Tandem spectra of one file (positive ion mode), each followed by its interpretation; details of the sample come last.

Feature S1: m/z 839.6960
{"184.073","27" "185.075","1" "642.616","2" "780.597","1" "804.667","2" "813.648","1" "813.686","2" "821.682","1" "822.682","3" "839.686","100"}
sphingomyelin; SM 44:3;O2; C49H95N2O6P; [M+H]+. Only the total of carbons and double bonds is known. tR 7.9 min.
Assigned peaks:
- m/z 813.686 C47H94N2O6P+ (loss of C2H2)
- m/z 804.667 C49H91NO5P+ (loss of H2O + NH3)
- m/z 642.616 C43H80NO2+
- m/z 184.073 C5H15NO4P+

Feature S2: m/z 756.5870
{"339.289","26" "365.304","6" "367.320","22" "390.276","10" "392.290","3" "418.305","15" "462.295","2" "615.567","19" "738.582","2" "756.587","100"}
Likely formula C43H82NO7P ([M+H]+, ion C43H83NO7P+). Likely class: Glycerophospholipids. tR 7.9 min.
Assigned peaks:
- m/z 756.587 C43H83NO7P+ precursor
- m/z 738.582 C43H81NO6P+ (loss of H2O)
- m/z 615.567 C41H75O3+
- m/z 462.295 C23H45NO6P+
- m/z 418.305 C26H42O4+•
- m/z 392.290 C20H43NO4P+
- m/z 390.276 C20H41NO4P+
- m/z 367.320 C23H43O3+
- m/z 365.304 C23H41O3+
- m/z 339.289 C21H39O3+

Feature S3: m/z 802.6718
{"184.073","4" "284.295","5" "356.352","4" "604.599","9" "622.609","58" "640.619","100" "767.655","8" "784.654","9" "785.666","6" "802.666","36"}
Composition C46H92NO9+; not identified further. Likely class: Sphingolipids. tR 7.9 min.
Assigned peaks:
- m/z 640.619 C44H80O2+•
- m/z 622.609 C44H78O+•
- m/z 604.599 C40H78NO2+
- m/z 356.352 C22H46NO2+
- m/z 284.295 C18H38NO+

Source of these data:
Sample origin: Mus musculus
Study design: Male mice of three strains (BKS, BL6, BTBR) with wild-type or db/+ or ob/+ genotypes were fed a control diet or a 54% lard high-fat diet for about 32 weeks. Lipidomics of sciatic nerve was used to find lipid changes linked to diet-induced peripheral neuropathy.
Run details: material: sciatic nerve; strain: BL6 (C57BL/6J); time: 36 weeks of age; treatment: control diet; method: QTOF positive mode; genotype: db/+ heterozygote
Data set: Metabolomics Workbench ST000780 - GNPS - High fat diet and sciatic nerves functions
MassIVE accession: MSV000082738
